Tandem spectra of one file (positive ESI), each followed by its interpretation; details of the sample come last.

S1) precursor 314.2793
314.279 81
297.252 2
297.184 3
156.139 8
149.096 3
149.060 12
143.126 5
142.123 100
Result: Formula only (level 4): C17H35N3O2, [M+H]+. RT = 3.0 min.
Peak formulas, by exact mass: 142.123: C8H16NO+; 149.060: C9H9O2+; 156.139: C9H18NO+; 314.279: C17H36N3O2+ (precursor)

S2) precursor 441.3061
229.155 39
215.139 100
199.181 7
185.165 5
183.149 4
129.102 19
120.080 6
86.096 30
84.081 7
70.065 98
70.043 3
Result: Ion C22H41N4O5+, likely [M+H]+ of C22H40N4O5; structure open. Class: Polypeptides. Confidence 0.98. RT = 3.1 min.
Peak formulas, by exact mass: 70.065: C4H8N+; 84.081: C5H10N+; 86.096: C5H12N+; 120.080: C8H10N+; 129.102: C6H13N2O+; 183.149: C10H19N2O+; 185.165: C10H21N2O+; 199.181: C11H23N2O+; 215.139: C10H19N2O3+; 229.155: C11H21N2O3+
Candidates for C22H40N4O5 [M+H]+, with the chance of each: CCC(C)C(NC(=O)C(N)CC(C)C)C(=O)N1CCCC1C(=O)NC(C(=O)O)C(C)C (in silico) (4%); CC(C)CC(N)C(=O)NC(CC(C)C)C(=O)N1CCCC1C(=O)NC(C(=O)O)C(C)C (in silico) (3%); CCC(C)C(N)C(=O)NC(C(=O)N1CCCC1C(=O)NC(C(=O)O)C(C)C)C(C)CC (in silico) (3%); other (90%)

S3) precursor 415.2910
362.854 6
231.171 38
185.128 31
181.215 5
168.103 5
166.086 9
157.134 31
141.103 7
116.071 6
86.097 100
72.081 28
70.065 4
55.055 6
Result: Ion C20H39N4O5+, likely [M+H]+ of C20H38N4O5; structure open. Class: Polypeptides. Confidence 0.97. RT = 3.1 min.
Peak formulas, by exact mass: 55.055: C4H7+; 70.065: C4H8N+; 72.081: C4H10N+; 86.097: C5H12N+; 116.071: C5H10NO2+; 141.103: C7H13N2O+; 157.134: C8H17N2O+; 166.086: C9H12NO2+; 185.128: C9H17N2O2+; 231.171: C11H23N2O3+
Candidates for C20H38N4O5 [M+H]+, with the chance of each: CCC(C)C(NC(=O)C(NC(=O)C(NC(=O)C(C)N)C(C)CC)C(C)C)C(=O)O (in silico) (7%); CCC(C)C(NC(=O)C(C)N)C(=O)NC(C(=O)NC(CC(C)C)C(=O)O)C(C)C (in silico) (3%); other (90%)

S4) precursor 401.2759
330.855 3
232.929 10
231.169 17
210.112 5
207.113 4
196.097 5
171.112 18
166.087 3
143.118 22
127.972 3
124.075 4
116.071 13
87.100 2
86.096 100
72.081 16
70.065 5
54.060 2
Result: Ion C19H37N4O5+, likely [M+H]+ of C19H36N4O5; structure open. Confidence 0.96. RT = 3.1 min.
Peak formulas, by exact mass: 70.065: C4H8N+; 72.081: C4H10N+; 86.096: C5H12N+; 116.071: C5H10NO2+; 143.118: C7H15N2O+; 171.112: C8H15N2O2+; 196.097: C10H14NO3+; 207.113: C11H15N2O2+; 210.112: C11H16NO3+

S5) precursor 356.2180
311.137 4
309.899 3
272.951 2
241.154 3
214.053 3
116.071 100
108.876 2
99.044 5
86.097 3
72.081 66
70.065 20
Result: Ion C17H30N3O5+, likely [M+H]+ of C17H29N3O5; structure open. Class: Carboxylic acids and derivatives. Confidence 0.98. RT = 3.2 min.
Peak formulas, by exact mass: 70.065: C4H8N+; 72.081: C4H10N+; 99.044: C5H7O2+; 116.071: C5H10NO2+

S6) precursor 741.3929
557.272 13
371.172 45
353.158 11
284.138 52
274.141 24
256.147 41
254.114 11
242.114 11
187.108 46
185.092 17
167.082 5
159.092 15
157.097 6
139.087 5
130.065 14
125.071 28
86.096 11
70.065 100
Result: Ion C36H53N8O9+, likely [M+H]+ of C36H52N8O9; structure open. Class: Polypeptides. Confidence 0.98. RT = 3.3 min.
Peak formulas, by exact mass: 70.065: C4H8N+; 86.096: C5H12N+; 125.071: C6H9N2O+; 130.065: C9H8N+; 139.087: C7H11N2O+; 157.097: C7H13N2O2+; 159.092: C10H11N2+; 167.082: C8H11N2O2+; 185.092: C8H13N2O3+; 187.108: C8H15N2O3+; 242.114: C10H16N3O4+; 254.114: C11H16N3O4+; 557.272: C27H37N6O7+

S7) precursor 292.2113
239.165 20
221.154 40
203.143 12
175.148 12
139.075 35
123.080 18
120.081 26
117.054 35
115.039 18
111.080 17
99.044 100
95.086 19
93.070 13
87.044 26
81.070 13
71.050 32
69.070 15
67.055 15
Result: The ion is C14H30NO5+. Confidence 1.00. RT = 3.4 min.
Peak formulas, by exact mass: 67.055: C5H7+; 69.070: C5H9+; 71.050: C4H7O+; 81.070: C6H9+; 87.044: C4H7O2+; 93.070: C7H9+; 95.086: C7H11+; 99.044: C5H7O2+; 111.080: C7H11O+; 115.039: C5H7O3+; 117.054: C5H9O3+; 123.080: C8H11O+; 139.075: C8H11O2+; 175.148: C13H19+; 203.143: C14H19O+ (H11NO4 lost); 221.154: C14H21O2+ (H9NO3 lost); 239.165: C14H23O3+ (2 H2O + NH3 lost)

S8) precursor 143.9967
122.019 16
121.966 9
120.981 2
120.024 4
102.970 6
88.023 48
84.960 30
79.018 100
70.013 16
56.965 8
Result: No confident match or formula. RT = 3.4 min

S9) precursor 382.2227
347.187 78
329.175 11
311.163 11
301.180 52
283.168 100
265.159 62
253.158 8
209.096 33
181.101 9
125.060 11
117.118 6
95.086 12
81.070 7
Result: Ion C20H32NO6+, likely [M+NH4]+ of C20H28O6; structure open. Class: Prenol lipids. Confidence 0.92. RT = 3.5 min.
Peak formulas, by exact mass: 81.070: C6H9+; 95.086: C7H11+; 125.060: C7H9O2+; 181.101: C14H13+; 209.096: C15H13O+; 253.158: C18H21O+; 265.159: C19H21O+; 283.168: C19H23O2+ (CH9NO4 lost); 301.180: C19H25O3+ (CH7NO3 lost); 311.163: C20H23O3+ (H9NO3 lost); 329.175: C20H25O4+ (2 H2O + NH3 lost)

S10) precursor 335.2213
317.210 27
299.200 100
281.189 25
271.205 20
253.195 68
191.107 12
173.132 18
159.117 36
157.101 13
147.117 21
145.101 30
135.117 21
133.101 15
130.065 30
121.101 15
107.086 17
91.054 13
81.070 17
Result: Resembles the [M+H]+ spectrum of 12-Ketolithocholic acid (CC(CCC(=O)O)C1CCC2C3CCC4CC(O)CCC4(C)C3CC(=O)C12C, m/z 391.2843); the precursor differs by -C4H8. Ion C20H31O4+, neutral C20H30O4. The formula is firmer than the structure. RT = 3.5 min.
Peak formulas, by exact mass: 81.070: C6H9+; 91.054: C7H7+; 107.086: C8H11+; 121.101: C9H13+; 133.101: C10H13+; 135.117: C10H15+; 145.101: C11H13+; 147.117: C11H15+; 157.101: C12H13+; 159.117: C12H15+; 173.132: C13H17+; 253.195: C19H25+ (CH6O4 lost); 271.205: C19H27O+ (CH2O2 + H2O lost); 281.189: C20H25O+ (3 H2O lost); 299.200: C20H27O2+ (2 H2O lost); 317.210: C20H29O3+ (H2O lost)

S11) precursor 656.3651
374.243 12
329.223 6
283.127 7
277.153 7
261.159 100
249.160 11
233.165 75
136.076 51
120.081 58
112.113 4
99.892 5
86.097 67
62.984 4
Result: Ion C34H50N5O8+, likely [M+H]+ of C34H49N5O8; structure open. Confidence 0.98. RT = 3.5 min.
Peak formulas, by exact mass: 86.097: C5H12N+; 112.113: C7H14N+; 120.081: C8H10N+; 136.076: C8H10NO+; 233.165: C14H21N2O+; 249.160: C14H21N2O2+; 261.159: C15H21N2O2+; 329.223: C20H29N2O2+; 374.243: C21H32N3O3+
Candidates for C34H49N5O8 [M+H]+, with the chance of each: CC(C)CC(NC(=O)C(N)Cc1ccccc1)C(=O)NC(CC(C)C)C(=O)NC(Cc1ccc(O)cc1)C(=O)NC(C(=O)O)C(C)O (in silico) (11%); other (89%)

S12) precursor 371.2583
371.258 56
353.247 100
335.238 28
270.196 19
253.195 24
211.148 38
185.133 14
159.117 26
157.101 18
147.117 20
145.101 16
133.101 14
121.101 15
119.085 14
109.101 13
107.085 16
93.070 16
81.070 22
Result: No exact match. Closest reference: 3a,4b,7a-trihydroxy-5b-cholanoic acid, CC(CCC(=O)O)C1CCC2C3C(O)CC4C(O)C(O)CCC4(C)C3CCC12C ([M+H-2H2O]+ 373.2737), shifted by -2.0157 (-H2). Ion formula C24H35O3+. Treat the relationship as a lead only. RT = 3.6 min.
Peak formulas, by exact mass: 93.070: C7H9+; 107.085: C8H11+; 109.101: C8H13+; 119.085: C9H11+; 121.101: C9H13+; 133.101: C10H13+; 145.101: C11H13+; 147.117: C11H15+; 157.101: C12H13+; 159.117: C12H15+; 185.133: C14H17+; 211.148: C16H19+; 253.195: C19H25+; 335.238: C24H31O+ (2 H2O lost); 353.247: C24H33O2+ (H2O lost); 371.258: C24H35O3+ (precursor)

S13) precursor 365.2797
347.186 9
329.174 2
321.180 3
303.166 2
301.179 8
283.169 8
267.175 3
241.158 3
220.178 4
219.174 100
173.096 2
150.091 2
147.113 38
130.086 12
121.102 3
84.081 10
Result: Ion C21H37N2O3+, likely [M+H]+ of C21H36N2O3; structure open. Class: Carboxylic acids and derivatives. Confidence 0.96. RT = 3.7 min.
Peak formulas, by exact mass: 84.081: C5H10N+; 130.086: C6H12NO2+; 147.113: C6H15N2O2+; 219.174: C15H23O+
Candidates for C21H36N2O3 [M+H]+, with the chance of each: CC(C)(C)c1cc(CNCCCCC(N)C(=O)O)cc(C(C)(C)C)c1O (in silico) (20%); other (80%)

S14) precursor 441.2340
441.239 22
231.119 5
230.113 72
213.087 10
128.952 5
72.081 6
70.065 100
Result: Ion C20H33N4O7+, likely [M+H]+ of C20H32N4O7; structure open. Confidence 0.98. RT = 3.7 min.
Peak formulas, by exact mass: 70.065: C4H8N+; 72.081: C4H10N+; 213.087: C9H13N2O4+; 230.113: C9H16N3O4+; 441.239: C20H33N4O7+ (precursor)

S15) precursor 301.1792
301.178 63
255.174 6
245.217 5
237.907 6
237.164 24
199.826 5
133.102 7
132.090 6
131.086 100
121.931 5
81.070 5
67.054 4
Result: Best ion formula, uncertain: C19H25O3+. Possibly formed in the source. Confidence 0.87. RT = 3.8 min.
Peak formulas, by exact mass: 67.054: C5H7+; 81.070: C6H9+; 131.086: C10H11+; 133.102: C10H13+; 237.164: C18H21+ (CH2O2 + H2O lost); 255.174: C18H23O+ (CH2O2 lost); 301.178: C19H25O3+ (precursor)

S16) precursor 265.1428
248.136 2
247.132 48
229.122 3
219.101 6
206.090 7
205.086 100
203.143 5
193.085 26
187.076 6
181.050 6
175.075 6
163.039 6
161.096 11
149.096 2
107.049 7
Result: The ion is C15H21O4+. Confidence 0.99. RT = 3.9 min.
Peak formulas, by exact mass: 107.049: C7H7O+; 161.096: C11H13O+; 163.039: C9H7O3+; 175.075: C11H11O2+ (C4H10O2 lost); 181.050: C9H9O4+ (C6H12 lost); 187.076: C12H11O2+ (C3H10O2 lost); 193.085: C11H13O3+ (C4H8O lost); 203.143: C14H19O+ (CH2O3 lost); 205.086: C12H13O3+ (C3H8O lost); 219.101: C13H15O3+ (C2H6O lost); 247.132: C15H19O3+ (H2O lost)

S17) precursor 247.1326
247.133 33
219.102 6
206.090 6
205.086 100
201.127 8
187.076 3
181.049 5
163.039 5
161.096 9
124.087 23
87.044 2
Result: The ion is C15H19O3+. Confidence 1.00. RT = 3.9 min.
Peak formulas, by exact mass: 161.096: C11H13O+ (C4H6O2 lost); 163.039: C9H7O3+ (C6H12 lost); 201.127: C14H17O+ (CH2O2 lost); 205.086: C12H13O3+ (C3H6 lost); 219.102: C13H15O3+ (C2H4 lost); 247.133: C15H19O3+ (precursor)

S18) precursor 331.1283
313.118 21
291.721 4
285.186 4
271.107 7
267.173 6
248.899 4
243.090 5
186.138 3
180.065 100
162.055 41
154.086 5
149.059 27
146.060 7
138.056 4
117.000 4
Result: Ion C17H19N2O5+, likely [M+H]+ of C17H18N2O5; structure open. Confidence 0.83. RT = 3.9 min.
Peak formulas, by exact mass: 146.060: C9H8NO+; 149.059: C9H9O2+; 154.086: C8H12NO2+; 162.055: C9H8NO2+; 180.065: C9H10NO3+; 271.107: C15H15N2O3+ (C2H4O2 lost); 313.118: C17H17N2O4+ (H2O lost)

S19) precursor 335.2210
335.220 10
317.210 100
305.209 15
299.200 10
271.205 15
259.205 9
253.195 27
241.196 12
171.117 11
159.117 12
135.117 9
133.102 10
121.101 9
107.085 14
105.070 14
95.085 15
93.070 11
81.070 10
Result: Ion C20H31O4+, likely [M+H]+ of C20H30O4; structure open. Confidence 0.82. RT = 3.9 min.
Peak formulas, by exact mass: 81.070: C6H9+; 93.070: C7H9+; 95.085: C7H11+; 105.070: C8H9+; 107.085: C8H11+; 121.101: C9H13+; 133.102: C10H13+; 135.117: C10H15+; 159.117: C12H15+; 171.117: C13H15+; 253.195: C19H25+ (CH6O4 lost); 259.205: C18H27O+ (C2H4O3 lost); 271.205: C19H27O+ (CH2O2 + H2O lost); 299.200: C20H27O2+ (2 H2O lost); 317.210: C20H29O3+ (H2O lost); 335.220: C20H31O4+ (precursor)
Candidates for C20H30O4 [M+H]+, with the chance of each: CC1(CO)C(=O)CCC2(C)C3CCC4CC3(CCC12)CC4C(=O)O (7%); CC12CCC3(O)C(CCC4C(C)(C(=O)O)CCCC43C)(CC1=O)C2 (7%); C=CC1(C)CC(O)C2(CCC3C(C)(C(=O)O)CCCC3(C)C2=O)C1 (5%); Cassaic acid, CC1C(=CC(=O)O)CCC2C1C(=O)CC1C(C)(C)C(O)CCC21C (5%); other (76%)

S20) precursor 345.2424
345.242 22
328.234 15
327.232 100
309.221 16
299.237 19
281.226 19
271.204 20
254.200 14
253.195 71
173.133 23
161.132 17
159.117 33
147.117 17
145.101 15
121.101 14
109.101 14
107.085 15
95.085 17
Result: The ion is C22H33O3+. Confidence 1.00. RT = 4.1 min.
Peak formulas, by exact mass: 95.085: C7H11+; 107.085: C8H11+; 109.101: C8H13+; 121.101: C9H13+; 145.101: C11H13+; 147.117: C11H15+; 159.117: C12H15+; 161.132: C12H17+; 173.133: C13H17+; 253.195: C19H25+ (C3H8O3 lost); 281.226: C21H29+ (CH2O2 + H2O lost); 299.237: C21H31O+ (CH2O2 lost); 309.221: C22H29O+ (2 H2O lost); 327.232: C22H31O2+ (H2O lost); 345.242: C22H33O3+ (precursor)
Candidates, with the chance of each: Dinorhyocholic acid, CC(C(=O)O)C1CCC2C3C(O)C(O)C4CC(O)CCC4(C)C3CCC12C as [M+H-2H2O]+ (17%); CC1C(=O)OC2CC3C4CCC5CC6OC6CC5(C)C4CCC3(C)C21 as [M+H]+ (9%); CC1C(=O)OC2CC3C4CCC5CC(O)C(O)CC5(C)C4CCC3(C)C21 as [M+H-H2O]+ (7%); CC(C(=O)O)C1CCC2C3CC(=O)C45CC4CCC5(C)C3CCC12C as [M+H]+ (4%); CC1C(=O)OC2CC3C4CCC5CC(=O)CCC5(C)C4CCC3(C)C21 as [M+H]+ (4%); other (59%)

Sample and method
Organism: Mus musculus
Mass spectrometer: Q Exactive
Preparation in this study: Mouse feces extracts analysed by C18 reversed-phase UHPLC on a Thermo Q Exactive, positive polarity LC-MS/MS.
Material: feces
Medium: high-fat diet
Genotype: Fpr1 knockout
Dataset: SEED - Fpr1
